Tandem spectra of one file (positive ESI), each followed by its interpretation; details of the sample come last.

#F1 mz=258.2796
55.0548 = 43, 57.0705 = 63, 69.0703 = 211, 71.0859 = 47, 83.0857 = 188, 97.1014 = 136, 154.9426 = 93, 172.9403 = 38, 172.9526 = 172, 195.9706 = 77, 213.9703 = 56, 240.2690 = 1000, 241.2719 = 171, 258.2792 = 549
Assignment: Likely formula C16H35NO ([M+H]+, ion C16H36NO+). (p = 0.98). tR 241 s.
Peak assignments: 55.0548 C4H7+; 57.0705 C4H9+; 69.0703 C5H9+; 71.0859 C5H11+; 83.0857 C6H11+; 97.1014 C7H13+; 240.2690 C16H34N+ loss of H2O; 258.2792 C16H36NO+ (precursor)
Chance of each structure for C16H35NO [M+H]+: 1-aminohexadecan-2-ol, CCCCCCCCCCCCCCC(O)CN 0.23; other 0.77

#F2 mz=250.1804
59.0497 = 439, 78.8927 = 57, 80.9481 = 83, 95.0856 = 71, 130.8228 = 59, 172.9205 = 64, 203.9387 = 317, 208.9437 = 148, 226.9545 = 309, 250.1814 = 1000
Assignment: Unknown. tR 245 s.

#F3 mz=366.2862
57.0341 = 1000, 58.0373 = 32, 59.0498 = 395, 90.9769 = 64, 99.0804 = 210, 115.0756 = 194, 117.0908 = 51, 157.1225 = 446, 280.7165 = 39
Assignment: Likely formula C18H36O6 ([M+NH4]+, ion C18H40NO6+). (p = 0.99). tR 248 s.
Peak assignments: 57.0341 C3H5O+; 59.0498 C3H7O+; 99.0804 C6H11O+; 115.0756 C6H11O2+; 117.0908 C6H13O2+; 157.1225 C9H17O2+
Chance of each structure for C18H36O6 [M+NH4]+: C=CCOCC(C)OCC(C)OCC(C)OCC(C)OCC(C)O 0.38; C=CCOC(C)COC(C)COC(C)COC(C)COC(C)CO 0.17; CC1COC(C)COC(C)COC(C)COC(C)COC(C)CO1 0.16; other 0.29

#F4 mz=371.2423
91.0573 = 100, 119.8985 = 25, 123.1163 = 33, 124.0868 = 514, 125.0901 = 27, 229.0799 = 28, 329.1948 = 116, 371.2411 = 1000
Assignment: Likely formula C18H36O6 ([M+Na]+, ion C18H36NaO6+). This ion alone may not settle the call. (p = 0.92). tR 249 s.
Peak assignments: 123.1163 C9H15+; 329.1948 C15H30NaO6+ loss of C3H6; 371.2411 C18H36NaO6+ (precursor)

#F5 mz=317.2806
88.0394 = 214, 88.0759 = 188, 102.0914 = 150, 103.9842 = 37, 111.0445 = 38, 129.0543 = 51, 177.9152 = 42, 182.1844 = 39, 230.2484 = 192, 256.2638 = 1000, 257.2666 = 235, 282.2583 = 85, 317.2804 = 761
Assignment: Composition C17H37N2O3+; not identified further. (p = 0.97). tR 253 s.
Peak assignments: 88.0394 C3H6NO2+; 88.0759 C4H10NO+; 102.0914 C5H12NO+; 129.0543 C6H9O3+; 230.2484 C14H32NO+ loss of C3H5NO2; 256.2638 C16H34NO+ loss of CH3NO2; 317.2804 C17H37N2O3+ (precursor)
Chance of each structure for C17H36N2O3 [M+H]+: CCCCCCCCCCCCN(CCO)CCOC(N)=O (in silico) 0.11; other 0.89

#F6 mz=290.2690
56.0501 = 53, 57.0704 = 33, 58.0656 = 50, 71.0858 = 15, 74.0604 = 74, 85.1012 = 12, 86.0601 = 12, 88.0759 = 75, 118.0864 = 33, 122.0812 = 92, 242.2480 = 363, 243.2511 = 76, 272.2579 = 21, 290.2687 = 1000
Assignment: Likely formula C16H35NO3 ([M+H]+, ion C16H36NO3+). Likely class: Organonitrogen compounds. (p = 0.90). tR 259 s.
Peak assignments: 56.0501 C3H6N+; 57.0704 C4H9+; 58.0656 C3H8N+; 71.0858 C5H11+; 74.0604 C3H8NO+; 88.0759 C4H10NO+; 118.0864 C5H12NO2+; 122.0812 C4H12NO3+; 242.2480 C15H32NO+ loss of CH4O2; 272.2579 C16H34NO2+ loss of H2O; 290.2687 C16H36NO3+ (precursor)
Chance of each structure for C16H35NO3 [M+H]+: N,N-bis(2-hydroxyethyl)dodecan-1-amine oxide, CCCCCCCCCCCC[N+]([O-])(CCO)CCO 0.49; other 0.51

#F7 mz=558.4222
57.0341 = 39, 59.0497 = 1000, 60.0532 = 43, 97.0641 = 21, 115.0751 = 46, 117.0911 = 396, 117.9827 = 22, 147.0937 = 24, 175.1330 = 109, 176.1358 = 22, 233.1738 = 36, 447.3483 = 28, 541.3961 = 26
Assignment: [M+NH4]+ of C27H56O10: PPG (9), CC(O)COC(C)COC(C)COC(C)COC(C)COC(C)COC(C)COC(C)COC(C)CO. Likely class: Organooxygen compounds. (p = 0.97). tR 262 s.
Peak assignments: 59.0497 C3H7O+; 115.0751 C6H11O2+; 117.0911 C6H13O2+; 175.1330 C9H19O3+
Chance of each structure for C27H56O10 [M+NH4]+: PPG (9), CC(O)COC(C)COC(C)COC(C)COC(C)COC(C)COC(C)COC(C)COC(C)CO 0.97; other 0.03

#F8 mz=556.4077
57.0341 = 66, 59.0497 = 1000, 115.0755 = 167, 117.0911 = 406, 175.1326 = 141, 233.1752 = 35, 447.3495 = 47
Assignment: Likely formula C27H54O10 ([M+NH4]+, ion C27H58NO10+). (p = 0.94). tR 263 s.
Peak assignments: 57.0341 C3H5O+; 59.0497 C3H7O+; 115.0755 C6H11O2+; 117.0911 C6H13O2+; 175.1326 C9H19O3+
Chance of each structure for C27H54O10 [M+NH4]+: CC(O)COC(C)COC(C)COC(C)COC(C)COC(C)COC(C)COC(C)COCC1CO1 (in silico) 0.11; CC(CO)OCC(C)OCC(C)OCC(C)OCC(C)OCC(C)OCC(C)OCC(C)OCC1CO1 (in silico) 0.03; other 0.86

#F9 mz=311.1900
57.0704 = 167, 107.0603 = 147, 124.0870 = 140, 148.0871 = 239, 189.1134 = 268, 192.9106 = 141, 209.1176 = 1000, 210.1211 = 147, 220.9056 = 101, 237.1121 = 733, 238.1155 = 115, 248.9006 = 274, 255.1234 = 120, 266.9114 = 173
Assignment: Unknown. tR 268 s.

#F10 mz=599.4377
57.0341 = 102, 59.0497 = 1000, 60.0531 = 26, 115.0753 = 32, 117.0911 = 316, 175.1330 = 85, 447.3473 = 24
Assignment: C30H62O11, seen as [M+H]+. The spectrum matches PPG (10), CC(O)COC(C)COC(C)COC(C)COC(C)COC(C)COC(C)COC(C)COC(C)COC(C)CO (MSI level 2). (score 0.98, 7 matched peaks). tR 272 s.
Peak assignments: 57.0341 C3H5O+; 59.0497 C3H7O+; 115.0753 C6H11O2+; 117.0911 C6H13O2+; 175.1330 C9H19O3+

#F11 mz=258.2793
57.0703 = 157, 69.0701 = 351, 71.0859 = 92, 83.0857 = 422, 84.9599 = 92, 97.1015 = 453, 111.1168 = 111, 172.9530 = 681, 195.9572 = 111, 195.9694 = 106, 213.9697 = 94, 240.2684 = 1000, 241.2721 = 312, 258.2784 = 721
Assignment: Likely formula C16H35NO ([M+H]+, ion C16H36NO+). (p = 0.97). tR 279 s.
Peak assignments: 57.0703 C4H9+; 69.0701 C5H9+; 71.0859 C5H11+; 83.0857 C6H11+; 97.1015 C7H13+; 111.1168 C8H15+; 240.2684 C16H34N+ loss of H2O; 258.2784 C16H36NO+ (precursor)
Chance of each structure for C16H35NO [M+H]+: 1-aminohexadecan-2-ol, CCCCCCCCCCCCCCC(O)CN 0.23; other 0.77

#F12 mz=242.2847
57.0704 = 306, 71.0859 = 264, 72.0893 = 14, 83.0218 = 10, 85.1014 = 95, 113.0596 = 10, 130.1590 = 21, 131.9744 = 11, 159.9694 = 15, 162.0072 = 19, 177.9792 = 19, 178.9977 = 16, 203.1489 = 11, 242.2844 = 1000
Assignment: Composition C16H36N+; not identified further. Likely class: Organonitrogen compounds. (p = 1.00). tR 280 s.
Peak assignments: 57.0704 C4H9+; 71.0859 C5H11+; 85.1014 C6H13+; 130.1590 C8H20N+; 242.2844 C16H36N+ (precursor)

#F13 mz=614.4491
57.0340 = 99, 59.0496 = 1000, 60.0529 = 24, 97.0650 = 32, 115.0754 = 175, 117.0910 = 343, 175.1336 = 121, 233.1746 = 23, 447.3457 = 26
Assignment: Likely formula C30H60O11 ([M+NH4]+, ion C30H64NO11+). (p = 0.96). tR 281 s.
Peak assignments: 57.0340 C3H5O+; 59.0496 C3H7O+; 115.0754 C6H11O2+; 117.0910 C6H13O2+; 175.1336 C9H19O3+
Chance of each structure for C30H60O11 [M+NH4]+: CC(O)COC(C)COC(C)COC(C)COC(C)COC(C)COC(C)COC(C)COC(C)COCC1CO1 (in silico) 0.16; CC(CO)OCC(C)OCC(C)OCC(C)OCC(C)OCC(C)OCC(C)OCC(C)OCC(C)OCC1CO1 (in silico) 0.06; other 0.78

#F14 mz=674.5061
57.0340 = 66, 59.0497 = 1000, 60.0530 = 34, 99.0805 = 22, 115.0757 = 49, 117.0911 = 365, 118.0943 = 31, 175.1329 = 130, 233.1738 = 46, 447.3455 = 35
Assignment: [M+NH4]+ of C33H68O12: PPG (11), CC(O)COC(C)COC(C)COC(C)COC(C)COC(C)COC(C)COC(C)COC(C)COC(C)COC(C)CO. Likely class: Organooxygen compounds. (p = 0.94). tR 288 s.
Peak assignments: 57.0340 C3H5O+; 59.0497 C3H7O+; 115.0757 C6H11O2+; 117.0911 C6H13O2+; 175.1329 C9H19O3+; 233.1738 C12H25O4+
Chance of each structure for C33H68O12 [M+NH4]+: PPG (11), CC(O)COC(C)COC(C)COC(C)COC(C)COC(C)COC(C)COC(C)COC(C)COC(C)COC(C)CO 0.94; other 0.06

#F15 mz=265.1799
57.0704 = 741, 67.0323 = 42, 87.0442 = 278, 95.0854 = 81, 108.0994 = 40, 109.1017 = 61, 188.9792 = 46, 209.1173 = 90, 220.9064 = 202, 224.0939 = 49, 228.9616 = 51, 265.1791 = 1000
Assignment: Likely formula C16H24O3 ([M+H]+, ion C16H25O3+). (p = 0.91). tR 291 s.
Peak assignments: 57.0704 C4H9+; 87.0442 C4H7O2+; 95.0854 C7H11+; 109.1017 C8H13+; 209.1173 C12H17O3+ loss of C4H8; 265.1791 C16H25O3+ (precursor)
Chance of each structure for C16H24O3 [M+H]+: 2-(3,5-ditert-butyl-4-hydroxyphenyl)acetic acid, CC(C)(C)c1cc(CC(=O)O)cc(C(C)(C)C)c1O 0.17; Methyl 3,5-di-tert-butyl-4-hydroxybenzoate, COC(=O)c1cc(C(C)(C)C)c(O)c(C(C)(C)C)c1 0.13; other 0.70

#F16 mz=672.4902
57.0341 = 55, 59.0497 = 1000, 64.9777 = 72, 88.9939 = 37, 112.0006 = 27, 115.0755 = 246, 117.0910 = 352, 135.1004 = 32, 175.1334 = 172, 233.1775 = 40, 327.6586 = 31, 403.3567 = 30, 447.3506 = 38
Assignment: Likely formula C33H66O12 ([M+NH4]+, ion C33H70NO12+). (p = 0.96). tR 295 s.
Peak assignments: 57.0341 C3H5O+; 59.0497 C3H7O+; 115.0755 C6H11O2+; 117.0910 C6H13O2+; 175.1334 C9H19O3+
Chance of each structure for C33H66O12 [M+NH4]+: CC(O)COC(C)COC(C)COC(C)COC(C)COC(C)COC(C)COC(C)COC(C)COC(C)COCC1CO1 (in silico) 0.08; CC(CO)OCC(C)OCC(C)OCC(C)OCC(C)OCC(C)OCC(C)OCC(C)OCC(C)OCC(C)OCC1CO1 (in silico) 0.03; other 0.89

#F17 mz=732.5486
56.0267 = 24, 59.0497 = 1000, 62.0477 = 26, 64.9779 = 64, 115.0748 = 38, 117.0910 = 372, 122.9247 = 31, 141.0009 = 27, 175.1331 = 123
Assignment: [M+NH4]+ of C36H74O13: PPG (12), CC(O)COC(C)COC(C)COC(C)COC(C)COC(C)COC(C)COC(C)COC(C)COC(C)COC(C)COC(C)CO. (p = 0.94). tR 300 s.
Peak assignments: 59.0497 C3H7O+; 117.0910 C6H13O2+; 175.1331 C9H19O3+
Chance of each structure for C36H74O13 [M+NH4]+: PPG (12), CC(O)COC(C)COC(C)COC(C)COC(C)COC(C)COC(C)COC(C)COC(C)COC(C)COC(C)COC(C)CO 0.94; other 0.06

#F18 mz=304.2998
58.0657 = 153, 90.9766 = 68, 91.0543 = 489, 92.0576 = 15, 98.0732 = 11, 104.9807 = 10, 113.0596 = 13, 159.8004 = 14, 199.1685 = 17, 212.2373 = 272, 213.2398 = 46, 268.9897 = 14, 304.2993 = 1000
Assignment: Benzododecinium, CCCCCCCCCCCC[N+](C)(C)Cc1ccccc1 or a close isomer (C21H38N, [M]+). (p = 0.95). tR 301 s.
Peak assignments: 58.0657 C3H8N+; 91.0543 C7H7+; 212.2373 C14H30N+ loss of C7H8; 304.2993 C21H38N+ (precursor)
Chance of each structure for C21H38N [M]+: Benzododecinium, CCCCCCCCCCCC[N+](C)(C)Cc1ccccc1 0.95; other 0.05

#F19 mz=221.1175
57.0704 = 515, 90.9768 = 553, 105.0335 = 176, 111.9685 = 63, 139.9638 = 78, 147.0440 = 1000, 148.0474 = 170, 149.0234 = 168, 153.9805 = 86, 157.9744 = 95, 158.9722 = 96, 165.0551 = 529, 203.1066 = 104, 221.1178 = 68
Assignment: Likely formula C13H16O3 ([M+H]+, ion C13H17O3+). (p = 0.97). tR 302 s.
Peak assignments: 57.0704 C4H9+; 105.0335 C7H5O+; 147.0440 C9H7O2+ loss of C4H10O; 149.0234 C8H5O3+ loss of C5H12; 165.0551 C9H9O3+ loss of C4H8; 203.1066 C13H15O2+ loss of H2O; 221.1178 C13H17O3+ (precursor)
Chance of each structure for C13H16O3 [M+H]+: 3-(3-tert-butyl-4-hydroxyphenyl)prop-2-enoic acid, CC(C)(C)c1cc(C=CC(=O)O)ccc1O 0.41; 3-(5-tert-butyl-2-hydroxyphenyl)prop-2-enoic acid, CC(C)(C)c1ccc(O)c(C=CC(=O)O)c1 0.06; other 0.53

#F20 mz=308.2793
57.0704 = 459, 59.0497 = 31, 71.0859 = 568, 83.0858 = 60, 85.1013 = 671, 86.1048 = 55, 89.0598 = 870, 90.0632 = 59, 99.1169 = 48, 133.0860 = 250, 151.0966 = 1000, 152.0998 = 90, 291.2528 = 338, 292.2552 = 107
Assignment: Likely formula C16H34O4 ([M+NH4]+, ion C16H38NO4+). (p = 0.97). tR 303 s.
Peak assignments: 57.0704 C4H9+; 71.0859 C5H11+; 83.0858 C6H11+; 85.1013 C6H13+; 99.1169 C7H15+; 151.0966 C6H15O4+; 291.2528 C16H35O4+ loss of NH3
Chance of each structure for C16H34O4 [M+NH4]+: 2-[2-(2-decoxyethoxy)ethoxy]ethanol, CCCCCCCCCCOCCOCCOCCO 0.49; 2-[2-[2-(8-methylnonoxy)ethoxy]ethoxy]ethanol, CC(C)CCCCCCCOCCOCCOCCO 0.14; 2-[2-[2-(3-methylnonoxy)ethoxy]ethoxy]ethanol, CCCCCCC(C)CCOCCOCCOCCO 0.06; 2-[2-[2-(7-methylnonoxy)ethoxy]ethoxy]ethanol, CCC(C)CCCCCCOCCOCCOCCO 0.04; other 0.27

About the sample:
Acquired on: Q Exactive
Study design: Data set from a Q Exactive LC-MS/MS study of a cyclic peptide natural product, 94NPD2, which is similar to veraguamides. The runs include the sample, related fraction, blanks and a standard mix; no comparison between biological conditions is designed.
Run details: method: Q Exactive, Vanquish, DDA, positive mode; run type: blank
Title: cyclic peptide 94NPD2 - positive mode
